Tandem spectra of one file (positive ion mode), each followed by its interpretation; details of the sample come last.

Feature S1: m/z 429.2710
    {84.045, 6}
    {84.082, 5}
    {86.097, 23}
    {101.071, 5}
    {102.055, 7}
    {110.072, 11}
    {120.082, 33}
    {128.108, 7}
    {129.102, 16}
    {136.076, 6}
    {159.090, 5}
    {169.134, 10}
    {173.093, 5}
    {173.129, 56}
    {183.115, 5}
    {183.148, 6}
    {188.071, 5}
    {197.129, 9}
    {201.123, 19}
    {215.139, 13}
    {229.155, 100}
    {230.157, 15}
C20H37N4O6+; most likely C20H36N4O6 as [M+H]+. No structure assigned. RT 228 s.
Chance of each structure for C20H36N4O6 [M+H]+: CCC(C)C(NC(=O)C1CCCN1C(=O)C(NC(=O)C(N)C(C)O)C(C)C)C(=O)O (in silico) (7%); CC(C)CC(NC(=O)C1CCCN1C(=O)C(NC(=O)C(N)C(C)O)C(C)C)C(=O)O (in silico) (6%); something else (87%)
Peak formulas, by exact mass: 229.155 C11H21N2O3+; 215.139 C10H19N2O3+; 201.123 C9H17N2O3+; 197.129 C10H17N2O2+; 188.071 C11H10NO2+; 173.129 C8H17N2O2+; 173.093 C7H13N2O3+; 169.134 C9H17N2O+; 136.076 C8H10NO+; 129.102 C6H13N2O+; 128.108 C7H14NO+; 120.082 C8H10N+; 110.072 C5H8N3+; 102.055 C4H8NO2+; 101.071 C4H9N2O+; 86.097 C5H12N+; 84.045 C4H6NO+

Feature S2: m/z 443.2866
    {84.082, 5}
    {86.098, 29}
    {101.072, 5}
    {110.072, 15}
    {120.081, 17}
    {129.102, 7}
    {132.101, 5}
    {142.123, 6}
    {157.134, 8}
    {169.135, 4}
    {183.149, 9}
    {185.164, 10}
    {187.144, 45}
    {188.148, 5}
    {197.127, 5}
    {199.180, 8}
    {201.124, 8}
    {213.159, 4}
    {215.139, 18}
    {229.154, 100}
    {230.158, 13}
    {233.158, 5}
C21H39N4O6+; most likely C21H38N4O6 as [M+H]+. No structure assigned. RT 240 s.
Peak formulas, by exact mass: 229.154 C11H21N2O3+; 215.139 C10H19N2O3+; 201.124 C9H17N2O3+; 187.144 C9H19N2O2+; 183.149 C10H19N2O+; 157.134 C8H17N2O+; 142.123 C8H16NO+; 132.101 C6H14NO2+; 129.102 C6H13N2O+; 120.081 C8H10N+; 110.072 C5H8N3+

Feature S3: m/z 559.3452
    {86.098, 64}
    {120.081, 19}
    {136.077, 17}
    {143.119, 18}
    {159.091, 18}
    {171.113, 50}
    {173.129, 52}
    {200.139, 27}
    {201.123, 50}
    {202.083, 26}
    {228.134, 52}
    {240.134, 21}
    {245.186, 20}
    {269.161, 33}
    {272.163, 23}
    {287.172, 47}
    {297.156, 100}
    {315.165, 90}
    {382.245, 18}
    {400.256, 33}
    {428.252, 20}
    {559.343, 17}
C25H47N6O8+; most likely C25H46N6O8 as [M+H]+. No structure assigned. RT 243 s.
Peak formulas, by exact mass: 559.343 C25H47N6O8+ precursor; 428.252 C19H34N5O6+ (loss of C6H13NO2); 400.256 C18H34N5O5+ (loss of C7H13NO3); 382.245 C17H36NO8+ (loss of C8H11N5); 297.156 C12H25O8+; 287.172 C12H23N4O4+; 245.186 C12H25N2O3+; 228.134 C10H18N3O3+; 202.083 C7H12N3O4+; 173.129 C8H17N2O2+; 171.113 C8H15N2O2+; 159.091 C10H11N2+; 143.119 C7H15N2O+; 136.077 C8H10NO+; 120.081 C8H10N+; 86.098 C5H12N+

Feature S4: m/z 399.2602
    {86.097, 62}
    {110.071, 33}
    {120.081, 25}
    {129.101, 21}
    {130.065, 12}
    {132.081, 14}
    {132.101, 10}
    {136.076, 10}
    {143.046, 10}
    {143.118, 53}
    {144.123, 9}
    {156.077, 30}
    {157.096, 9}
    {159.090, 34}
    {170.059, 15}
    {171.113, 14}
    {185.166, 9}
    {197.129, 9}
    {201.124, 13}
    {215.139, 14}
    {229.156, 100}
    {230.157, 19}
C19H35N4O5+; most likely C19H34N4O5 as [M+H]+. No structure assigned. RT 245 s.
Chance of each structure for C19H34N4O5 [M+H]+: CCC(C)C(NC(=O)C1CCCN1C(=O)C(NC(=O)C(C)N)C(C)C)C(=O)O (12%); something else (88%)
Peak formulas, by exact mass: 229.156 C11H21N2O3+ (loss of C8H14N2O2); 215.139 C10H19N2O3+ (loss of C9H16N2O2); 201.124 C9H17N2O3+ (loss of C10H18N2O2); 197.129 C10H17N2O2+; 185.166 C10H21N2O+; 171.113 C8H15N2O2+; 156.077 C6H10N3O2+; 143.118 C7H15N2O+; 143.046 C5H7N2O3+; 136.076 C8H10NO+; 132.081 C9H10N+; 130.065 C9H8N+; 120.081 C8H10N+; 110.071 C5H8N3+; 86.097 C5H12N+

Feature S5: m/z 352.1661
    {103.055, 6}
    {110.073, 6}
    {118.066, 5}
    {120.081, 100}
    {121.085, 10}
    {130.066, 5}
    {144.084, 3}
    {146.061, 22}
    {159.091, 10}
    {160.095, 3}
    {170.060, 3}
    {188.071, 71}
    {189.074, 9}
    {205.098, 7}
[M+H]+ of C20H21N3O3: H-phe-trp-oh, NC(Cc1ccccc1)C(=O)NC(Cc1c[nH]c2ccccc12)C(=O)O, or an isomer much like it. Class: Carboxylic acids and derivatives. RT 248 s.
Chance of each structure for C20H21N3O3 [M+H]+: H-phe-trp-oh, NC(Cc1ccccc1)C(=O)NC(Cc1c[nH]c2ccccc12)C(=O)O (96%); something else (4%)
Peak formulas, by exact mass: 205.098 C11H13N2O2+ (loss of C9H9NO); 188.071 C11H10NO2+ (loss of C9H12N2O); 159.091 C10H11N2+ (loss of C10H11NO3); 146.061 C9H8NO+; 130.066 C9H8N+; 120.081 C8H10N+; 118.066 C8H8N+; 103.055 C8H7+

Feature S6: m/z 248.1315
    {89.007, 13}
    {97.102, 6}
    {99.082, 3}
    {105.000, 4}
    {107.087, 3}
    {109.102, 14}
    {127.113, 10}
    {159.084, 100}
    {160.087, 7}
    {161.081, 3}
Ion formula C11H22NO3S+; adduct and structure open. Class: Carboxylic acids and derivatives. RT 251 s.
Peak formulas, by exact mass: 159.084 C8H15OS+ (loss of C3H7NO2); 127.113 C8H15O+ (loss of C3H7NO2S); 109.102 C8H13+ (loss of C3H9NO3S); 97.102 C7H13+ (loss of C4H9NO3S)

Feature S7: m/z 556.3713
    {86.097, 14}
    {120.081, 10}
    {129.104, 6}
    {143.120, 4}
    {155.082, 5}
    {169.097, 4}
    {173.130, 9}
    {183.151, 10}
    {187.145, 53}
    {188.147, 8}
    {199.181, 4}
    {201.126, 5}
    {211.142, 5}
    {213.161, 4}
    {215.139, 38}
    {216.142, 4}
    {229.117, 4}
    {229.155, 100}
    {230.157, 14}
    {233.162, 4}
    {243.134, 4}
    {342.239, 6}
C27H50N5O7+; most likely C27H49N5O7 as [M+H]+. No structure assigned. Class: Polypeptides. RT 261 s.
Peak formulas, by exact mass: 243.134 C11H19N2O4+; 229.155 C11H21N2O3+; 199.181 C11H23N2O+; 187.145 C9H19N2O2+; 183.151 C10H19N2O+; 155.082 C7H11N2O2+; 129.104 C6H13N2O+; 120.081 C8H10N+; 86.097 C5H12N+

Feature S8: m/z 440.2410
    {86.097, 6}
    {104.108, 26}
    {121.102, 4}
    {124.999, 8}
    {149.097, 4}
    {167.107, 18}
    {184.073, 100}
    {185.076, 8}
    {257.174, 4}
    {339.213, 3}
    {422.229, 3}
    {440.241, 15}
Lipid PC 11:0 (C19H38NO8P, [M+H]+); chains and positions are not fixed. RT 268 s.
Peak formulas, by exact mass: 440.241 C19H39NO8P+ precursor; 184.073 C5H15NO4P+; 167.107 C10H15O2+; 149.097 C10H13O+; 124.999 C2H6O4P+; 104.108 C5H14NO+; 86.097 C5H12N+

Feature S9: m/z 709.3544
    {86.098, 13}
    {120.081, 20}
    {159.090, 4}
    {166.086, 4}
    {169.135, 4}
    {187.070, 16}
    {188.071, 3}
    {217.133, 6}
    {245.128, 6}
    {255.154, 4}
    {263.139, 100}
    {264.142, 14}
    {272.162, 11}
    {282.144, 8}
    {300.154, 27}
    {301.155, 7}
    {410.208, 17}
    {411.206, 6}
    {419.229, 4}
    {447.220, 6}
C36H49N6O9+; most likely C36H48N6O9 as [M+H]+. No structure assigned. Class: Polypeptides. RT 280 s.
Peak formulas, by exact mass: 410.208 C23H28N3O4+; 272.162 C12H22N3O4+; 263.139 C14H19N2O3+; 187.070 C5H9N5O3+•; 120.081 C8H10N+

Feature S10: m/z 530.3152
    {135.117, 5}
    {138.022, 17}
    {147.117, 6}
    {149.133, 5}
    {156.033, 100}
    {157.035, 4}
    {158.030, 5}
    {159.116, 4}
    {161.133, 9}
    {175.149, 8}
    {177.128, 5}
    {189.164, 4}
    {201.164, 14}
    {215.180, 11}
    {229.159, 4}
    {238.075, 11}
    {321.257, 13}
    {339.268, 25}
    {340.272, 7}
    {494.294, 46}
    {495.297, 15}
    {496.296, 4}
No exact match. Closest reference: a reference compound, CC(CCC(=O)NC(CCS(=O)(=O)O)C(=O)O)C1CCC2C3C(O)CC4CC(O)CCC4(C)C3CCC12C ([M+H]+ 558.3095), shifted by -27.9949 (-CO). (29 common, 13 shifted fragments) So [M+H]+ of C27H47NO7S. RT 294 s.
Peak formulas, by exact mass: 494.294 C27H44NO5S+ (loss of 2 H2O); 339.268 C24H35O+ (loss of C3H13NO6S); 238.075 C8H16NO5S+; 229.159 C16H21O+; 215.180 C16H23+; 201.164 C15H21+; 189.164 C14H21+; 177.128 C12H17O+; 175.149 C13H19+; 161.133 C12H17+; 159.116 C12H15+; 158.030 C2H8NO7+; 156.033 C3H10NO4S+; 149.133 C11H17+; 147.117 C11H15+; 138.022 C3H8NO3S+; 135.117 C10H15+

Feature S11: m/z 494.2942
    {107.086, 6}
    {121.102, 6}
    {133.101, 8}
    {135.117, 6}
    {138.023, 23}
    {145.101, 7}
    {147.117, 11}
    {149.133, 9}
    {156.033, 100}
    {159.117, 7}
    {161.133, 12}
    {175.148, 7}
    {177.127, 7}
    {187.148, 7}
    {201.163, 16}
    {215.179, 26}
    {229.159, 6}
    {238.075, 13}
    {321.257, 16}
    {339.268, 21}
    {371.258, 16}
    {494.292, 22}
C27H44NO5S+; most likely C27H47NO7S as [M+H-2H2O]+. No structure assigned. Class: Steroids and steroid derivatives. RT 294 s.
Chance of each structure for C27H47NO7S [M+H-2H2O]+: CC(CCC(=O)NC(CO)CS(=O)(=O)O)C1CCC2C3C(O)CC4CC(O)CCC4(C)C3CCC12C (in silico) (11%); CC(CCC(=O)NCC(O)CS(=O)(=O)O)C1CCC2C3C(O)CC4CC(O)CCC4(C)C3CCC12C (in silico) (8%); CC(CCC(=O)NC(CO)CS(=O)(=O)O)C1CCC2C3CCC4CC(O)CCC4(C)C3CC(O)C12C (4%); something else (77%)
Peak formulas, by exact mass: 494.292 C27H44NO5S+ precursor; 238.075 C8H16NO5S+; 229.159 C16H21O+; 175.148 C13H19+; 161.133 C12H17+; 159.117 C12H15+; 156.033 C3H10NO4S+; 149.133 C11H17+; 147.117 C11H15+; 138.023 C3H8NO3S+; 135.117 C10H15+; 133.101 C10H13+; 121.102 C9H13+; 107.086 C8H11+

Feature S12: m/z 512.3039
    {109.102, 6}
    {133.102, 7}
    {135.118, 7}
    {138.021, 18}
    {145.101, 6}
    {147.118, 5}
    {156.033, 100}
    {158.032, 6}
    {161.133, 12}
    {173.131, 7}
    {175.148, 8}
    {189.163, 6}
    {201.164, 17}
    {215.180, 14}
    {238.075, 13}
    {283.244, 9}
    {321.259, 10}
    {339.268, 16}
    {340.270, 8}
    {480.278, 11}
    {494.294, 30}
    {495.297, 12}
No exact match. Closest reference: a known compound, CC(CCC(=O)NC(CCS(=O)(=O)O)C(=O)O)C1CCC2C3C(O)CC4CC(O)CCC4(C)C3CCC12C ([M+H-H2O]+ 540.2990), shifted by -27.9949 (-CO). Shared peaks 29, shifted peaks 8. Ion formula C27H46NO6S+. The scaffold is a hypothesis. RT 294 s.
Peak formulas, by exact mass: 494.294 C27H44NO5S+ (loss of H2O); 339.268 C24H35O+ (loss of C3H11NO5S); 321.259 C24H33+ (loss of C3H13NO6S); 238.075 C8H16NO5S+; 215.180 C16H23+; 201.164 C15H21+; 175.148 C13H19+; 161.133 C12H17+; 156.033 C3H10NO4S+; 147.118 C11H15+; 145.101 C11H13+; 133.102 C10H13+

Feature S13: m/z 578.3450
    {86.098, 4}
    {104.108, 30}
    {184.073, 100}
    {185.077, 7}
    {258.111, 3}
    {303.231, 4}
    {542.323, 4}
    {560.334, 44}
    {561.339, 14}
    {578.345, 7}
C28H53NO9P+; most likely C28H52NO9P as [M+H]+. No structure assigned. Class: Glycerophospholipids. RT 296 s.
Peak formulas, by exact mass: 578.345 C28H53NO9P+ precursor; 184.073 C5H15NO4P+; 104.108 C5H14NO+

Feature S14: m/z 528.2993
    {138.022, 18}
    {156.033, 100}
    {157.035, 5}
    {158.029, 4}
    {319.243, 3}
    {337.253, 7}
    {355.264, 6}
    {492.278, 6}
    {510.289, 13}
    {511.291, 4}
Ion formula C27H46NO7S+; adduct and structure open. Class: Steroids and steroid derivatives. RT 302 s.
Peak formulas, by exact mass: 510.289 C27H44NO6S+ (loss of H2O); 492.278 C27H42NO5S+ (loss of 2 H2O); 355.264 C24H35O2+ (loss of C3H11NO5S); 337.253 C24H33O+ (loss of C3H13NO6S); 158.029 C2H8NO7+; 156.033 C3H10NO4S+; 138.022 C3H8NO3S+

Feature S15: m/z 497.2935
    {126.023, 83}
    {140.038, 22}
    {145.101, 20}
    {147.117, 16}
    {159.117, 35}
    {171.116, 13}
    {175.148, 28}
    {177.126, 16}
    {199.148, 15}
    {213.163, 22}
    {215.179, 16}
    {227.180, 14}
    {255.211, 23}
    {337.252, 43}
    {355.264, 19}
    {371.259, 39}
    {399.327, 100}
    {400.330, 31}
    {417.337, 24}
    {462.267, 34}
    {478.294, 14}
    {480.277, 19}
Ion formula C27H45O6S+; adduct and structure open. Class: Steroids and steroid derivatives. RT 306 s.
Peak formulas, by exact mass: 417.337 C27H45O3+ (loss of SO3); 399.327 C27H43O2+ (loss of H2O4S); 371.259 C24H35O3+ (loss of C3H10O3S); 355.264 C24H35O2+ (loss of C3H10O4S); 255.211 C19H27+; 227.180 C17H23+; 215.179 C16H23+; 199.148 C15H19+; 175.148 C13H19+; 171.116 C13H15+; 159.117 C12H15+; 147.117 C11H15+

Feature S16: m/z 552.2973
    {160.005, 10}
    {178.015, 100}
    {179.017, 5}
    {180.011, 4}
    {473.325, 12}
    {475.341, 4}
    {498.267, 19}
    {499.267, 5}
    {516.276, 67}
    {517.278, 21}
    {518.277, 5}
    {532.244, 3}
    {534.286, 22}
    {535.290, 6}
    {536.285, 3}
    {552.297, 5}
C27H47NNaO7S+; most likely C27H47NO7S as [M+Na]+. No structure assigned. Class: Steroids and steroid derivatives. RT 317 s.
Chance of each structure for C27H47NO7S [M+Na]+: CC(CCC(=O)NC(CO)CS(=O)(=O)O)C1CCC2C3CCC4CC(O)CCC4(C)C3CC(O)C12C (30%); CC(CCC(=O)NC(CO)CS(=O)(=O)O)C1CCC2C3C(O)CC4CC(O)CCC4(C)C3CCC12C (in silico) (11%); something else (59%)
Peak formulas, by exact mass: 552.297 C27H47NNaO7S+ precursor; 473.325 C27H46NaO5+ (loss of HNO2S); 160.005 C3H7NNaO3S+

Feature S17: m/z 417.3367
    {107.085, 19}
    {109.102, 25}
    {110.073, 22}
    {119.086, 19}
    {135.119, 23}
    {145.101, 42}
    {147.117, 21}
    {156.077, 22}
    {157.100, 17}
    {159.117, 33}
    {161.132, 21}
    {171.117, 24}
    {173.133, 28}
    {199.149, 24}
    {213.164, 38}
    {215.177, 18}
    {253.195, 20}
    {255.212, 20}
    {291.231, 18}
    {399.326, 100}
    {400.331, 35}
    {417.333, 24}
Ion formula C27H45O3+; adduct and structure open. Class: Steroids and steroid derivatives. RT 330 s.
Peak formulas, by exact mass: 417.333 C27H45O3+ precursor; 399.326 C27H43O2+ (loss of H2O); 255.212 C19H27+ (loss of C8H18O3); 213.164 C16H21+; 199.149 C15H19+; 173.133 C13H17+; 171.117 C13H15+; 161.132 C12H17+; 159.117 C12H15+; 147.117 C11H15+; 145.101 C11H13+; 119.086 C9H11+; 109.102 C8H13+; 107.085 C8H11+

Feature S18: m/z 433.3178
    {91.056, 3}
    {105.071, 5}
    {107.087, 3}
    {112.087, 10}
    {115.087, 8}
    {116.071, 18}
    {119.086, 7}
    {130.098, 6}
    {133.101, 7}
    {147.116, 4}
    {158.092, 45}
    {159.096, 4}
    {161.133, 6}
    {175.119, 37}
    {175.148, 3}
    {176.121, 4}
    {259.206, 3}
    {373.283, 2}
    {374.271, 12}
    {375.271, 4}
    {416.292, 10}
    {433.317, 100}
C24H41N4O3+; most likely C24H40N4O3 as [M+H]+. No structure assigned. RT 335 s.
Peak formulas, by exact mass: 433.317 C24H41N4O3+ precursor; 416.292 C24H38N3O3+ (loss of NH3); 374.271 C23H36NO3+ (loss of CH5N3); 259.206 C18H27O+ (loss of C6H14N4O2); 175.148 C13H19+; 175.119 C6H15N4O2+; 161.133 C12H17+; 158.092 C6H12N3O2+; 147.116 C11H15+; 133.101 C10H13+; 130.098 C5H12N3O+; 119.086 C9H11+; 116.071 C5H10NO2+; 115.087 C5H11N2O+; 112.087 C5H10N3+; 107.087 C8H11+; 105.071 C8H9+

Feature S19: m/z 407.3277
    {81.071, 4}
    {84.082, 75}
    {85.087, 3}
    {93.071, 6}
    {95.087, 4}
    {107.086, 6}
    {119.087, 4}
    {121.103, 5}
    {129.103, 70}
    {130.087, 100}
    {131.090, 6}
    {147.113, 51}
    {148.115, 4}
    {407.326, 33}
C24H43N2O3+; most likely C24H42N2O3 as [M+H]+. No structure assigned. RT 339 s.
Peak formulas, by exact mass: 407.326 C24H43N2O3+ precursor; 147.113 C6H15N2O2+; 130.087 C6H12NO2+; 129.103 C6H13N2O+; 107.086 C8H11+; 93.071 C7H9+; 84.082 C5H10N+

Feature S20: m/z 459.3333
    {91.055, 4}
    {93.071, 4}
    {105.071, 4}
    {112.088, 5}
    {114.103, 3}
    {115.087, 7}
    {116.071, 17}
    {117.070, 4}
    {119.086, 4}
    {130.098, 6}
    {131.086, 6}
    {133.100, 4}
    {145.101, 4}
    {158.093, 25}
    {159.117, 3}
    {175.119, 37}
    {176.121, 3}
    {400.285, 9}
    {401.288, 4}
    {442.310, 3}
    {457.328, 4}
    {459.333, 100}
C26H43N4O3+; most likely C26H42N4O3 as [M+H]+. No structure assigned. Class: Carboxylic acids and derivatives. RT 345 s.
Peak formulas, by exact mass: 400.285 C25H38NO3+ (loss of CH5N3); 175.119 C6H15N4O2+; 159.117 C12H15+; 158.093 C6H12N3O2+; 145.101 C11H13+; 131.086 C10H11+; 130.098 C5H12N3O+; 119.086 C9H11+; 117.070 C9H9+; 116.071 C5H10NO2+; 115.087 C5H11N2O+; 114.103 C5H12N3+; 112.088 C5H10N3+; 105.071 C8H9+; 91.055 C7H7+

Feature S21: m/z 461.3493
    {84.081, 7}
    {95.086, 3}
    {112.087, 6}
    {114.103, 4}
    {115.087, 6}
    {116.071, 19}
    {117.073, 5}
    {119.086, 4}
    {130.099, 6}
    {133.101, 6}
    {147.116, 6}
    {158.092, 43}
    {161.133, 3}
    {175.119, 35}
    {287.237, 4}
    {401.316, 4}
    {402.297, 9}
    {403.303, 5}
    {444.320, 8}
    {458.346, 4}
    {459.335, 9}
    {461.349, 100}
FA 20:4 amide of arginine, C26H44N4O3, [M+H]+ (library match). RT 353 s.
Peak formulas, by exact mass: 461.349 C26H45N4O3+ precursor; 287.237 C20H31O+ (loss of C6H14N4O2); 175.119 C6H15N4O2+; 161.133 C12H17+; 158.092 C6H12N3O2+; 133.101 C10H13+; 119.086 C9H11+; 116.071 C5H10NO2+; 115.087 C5H11N2O+; 114.103 C5H12N3+; 112.087 C5H10N3+; 95.086 C7H11+

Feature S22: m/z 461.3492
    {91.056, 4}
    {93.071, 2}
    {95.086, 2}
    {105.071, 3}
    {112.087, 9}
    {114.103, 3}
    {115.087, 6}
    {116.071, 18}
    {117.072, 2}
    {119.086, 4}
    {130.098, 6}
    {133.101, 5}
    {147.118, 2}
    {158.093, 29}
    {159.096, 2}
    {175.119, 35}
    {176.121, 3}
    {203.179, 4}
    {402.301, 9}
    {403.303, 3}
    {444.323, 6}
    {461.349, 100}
C26H44N4O3, seen as [M+H]+: FA 20:4 amide of arginine. The chain is known only by its carbons and double bonds. Class: N-acyl amide. RT 355 s.
Peak formulas, by exact mass: 461.349 C26H45N4O3+ precursor; 444.323 C26H42N3O3+ (loss of NH3); 402.301 C25H40NO3+ (loss of CH5N3); 175.119 C6H15N4O2+; 158.093 C6H12N3O2+; 147.118 C11H15+; 130.098 C5H12N3O+; 119.086 C9H11+; 116.071 C5H10NO2+; 115.087 C5H11N2O+; 114.103 C5H12N3+; 112.087 C5H10N3+; 105.071 C8H9+; 95.086 C7H11+; 93.071 C7H9+

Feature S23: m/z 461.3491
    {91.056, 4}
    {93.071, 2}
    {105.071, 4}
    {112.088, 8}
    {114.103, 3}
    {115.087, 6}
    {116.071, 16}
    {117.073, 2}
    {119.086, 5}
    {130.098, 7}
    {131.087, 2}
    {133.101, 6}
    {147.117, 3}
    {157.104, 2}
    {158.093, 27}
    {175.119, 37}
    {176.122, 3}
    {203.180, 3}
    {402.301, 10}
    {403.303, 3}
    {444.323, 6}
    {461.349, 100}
[M+H]+ of FA 20:4 amide of arginine, C26H44N4O3; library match, given at the level the spectrum supports. RT 357 s.
Peak formulas, by exact mass: 461.349 C26H45N4O3+ precursor; 444.323 C26H42N3O3+ (loss of NH3); 402.301 C25H40NO3+ (loss of CH5N3); 203.180 C15H23+; 175.119 C6H15N4O2+; 158.093 C6H12N3O2+; 147.117 C11H15+; 133.101 C10H13+; 130.098 C5H12N3O+; 119.086 C9H11+; 116.071 C5H10NO2+; 115.087 C5H11N2O+; 114.103 C5H12N3+; 112.088 C5H10N3+; 105.071 C8H9+

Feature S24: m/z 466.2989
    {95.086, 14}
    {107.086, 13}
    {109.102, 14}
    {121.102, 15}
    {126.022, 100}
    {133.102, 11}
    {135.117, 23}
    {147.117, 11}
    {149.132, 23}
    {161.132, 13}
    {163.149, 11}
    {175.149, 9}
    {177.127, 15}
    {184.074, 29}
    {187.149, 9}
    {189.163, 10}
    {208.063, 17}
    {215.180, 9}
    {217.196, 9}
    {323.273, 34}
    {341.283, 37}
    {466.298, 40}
Ion formula C26H44NO4S+; adduct and structure open. Class: Steroids and steroid derivatives. RT 363 s.
Peak formulas, by exact mass: 466.298 C26H44NO4S+ precursor; 217.196 C16H25+; 215.180 C16H23+; 187.149 C14H19+; 184.074 C9H12O4+•; 175.149 C13H19+; 163.149 C12H19+; 149.132 C11H17+; 147.117 C11H15+; 135.117 C10H15+; 133.102 C10H13+; 126.022 C2H8NO3S+; 121.102 C9H13+; 109.102 C8H13+; 107.086 C8H11+; 95.086 C7H11+

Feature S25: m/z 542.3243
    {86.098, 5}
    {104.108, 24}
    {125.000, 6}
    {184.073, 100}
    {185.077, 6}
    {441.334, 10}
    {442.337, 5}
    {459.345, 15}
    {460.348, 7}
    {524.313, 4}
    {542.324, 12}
[M+H]+ of LPC 20:5, C28H48NO7P (rule-based lipid annotation). RT 367 s.
Peak formulas, by exact mass: 542.324 C28H49NO7P+ precursor; 184.073 C5H15NO4P+; 125.000 C2H6O4P+; 104.108 C5H14NO+; 86.098 C5H12N+

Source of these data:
Organism: Kyphosus hawaiiensis
MS platform: maXis
Preparation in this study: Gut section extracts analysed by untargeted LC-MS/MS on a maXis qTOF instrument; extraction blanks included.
Material: gut (foregut or midgut)
Treatment: Sargassum diet
Setting: farmed
Project: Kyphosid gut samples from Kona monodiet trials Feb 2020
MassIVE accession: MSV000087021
